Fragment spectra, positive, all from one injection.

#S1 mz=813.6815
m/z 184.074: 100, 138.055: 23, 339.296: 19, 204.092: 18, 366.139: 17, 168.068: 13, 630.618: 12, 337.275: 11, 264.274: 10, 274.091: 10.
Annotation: Fragments are those of a sphingomyelin. Mass fits SM 42:2;O2, C47H93N2O6P, as [M+H]+. Retention 434 s.
Peaks:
  630.618: C42H80NO2+
  184.074: C5H15NO4P+
  168.068: C11H8N2+•
  138.055: C7H8NO2+

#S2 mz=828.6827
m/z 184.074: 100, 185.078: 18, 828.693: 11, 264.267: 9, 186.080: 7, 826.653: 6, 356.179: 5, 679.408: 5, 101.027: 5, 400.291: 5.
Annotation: [M+H]+ of PC O-40:2, C48H94NO7P (rule-based lipid annotation). Only the total of carbons and double bonds is known. Retention 507 s.
Peaks:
  828.693: C48H95NO7P+ precursor
  264.267: C18H34N+
  184.074: C5H15NO4P+

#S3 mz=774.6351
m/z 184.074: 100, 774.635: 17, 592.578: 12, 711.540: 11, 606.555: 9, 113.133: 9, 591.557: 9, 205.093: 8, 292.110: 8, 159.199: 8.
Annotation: Lipid: PC O-36:1 (C44H88NO7P, [M+H]+). Retention 474 s.
Peaks:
  774.635: C44H89NO7P+ precursor
  606.555: C35H77NO4P+
  184.074: C5H15NO4P+

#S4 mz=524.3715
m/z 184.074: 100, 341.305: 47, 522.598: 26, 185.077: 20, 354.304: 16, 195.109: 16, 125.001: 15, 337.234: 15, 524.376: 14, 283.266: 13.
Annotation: Composition C26H55NO7P+; not identified further. Class: Glycerophospholipids. Retention 439 s.
Peaks:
  524.376: C26H55NO7P+ precursor
  341.305: C21H41O3+
  184.074: C5H15NO4P+

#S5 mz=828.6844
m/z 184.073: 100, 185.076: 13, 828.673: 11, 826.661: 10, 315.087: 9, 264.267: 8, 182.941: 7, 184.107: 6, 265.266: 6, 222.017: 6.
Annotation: Lipid: PC O-40:2 (C48H94NO7P, [M+H]+). Retention 502 s.
Peaks:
  264.267: C18H34N+
  184.073: C5H15NO4P+

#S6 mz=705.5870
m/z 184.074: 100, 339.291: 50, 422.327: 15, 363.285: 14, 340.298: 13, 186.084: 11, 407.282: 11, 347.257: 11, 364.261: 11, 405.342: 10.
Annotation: SM 34:0;O2, C39H81N2O6P, [M+H]+; sphingomyelin by its class-specific fragments. Retention 493 s.
Peaks:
  347.257: C22H35O3+
  340.298: C24H38N+

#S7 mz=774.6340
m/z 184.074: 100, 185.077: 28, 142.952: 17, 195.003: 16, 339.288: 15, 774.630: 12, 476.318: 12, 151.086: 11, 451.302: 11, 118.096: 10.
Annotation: ether phosphatidylcholine; PC O-36:1; C44H88NO7P; [M+H]+. Retention 472 s.
Peaks:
  774.630: C44H89NO7P+ precursor
  339.288: C21H39O3+
  184.074: C5H15NO4P+
  142.952: C4O4P+

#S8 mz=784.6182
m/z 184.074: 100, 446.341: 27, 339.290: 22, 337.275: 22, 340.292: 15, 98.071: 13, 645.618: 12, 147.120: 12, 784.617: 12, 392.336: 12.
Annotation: Formula only (level 4): ion C45H87NO7P+; adduct uncertain. Retention 489 s.
Peaks:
  784.617: C45H87NO7P+ precursor
  645.618: C43H81O3+
  446.341: C24H49NO4P+
  339.290: C21H39O3+
  337.275: C21H37O3+
  184.074: C5H15NO4P+

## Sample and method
Study organism: Pseudomonas aeruginosa group
Instrument: maXis
This injection: material: sputum (uncultured)
Project: WinCF pH Experiments
Keywords: cystic fibrosis
Repository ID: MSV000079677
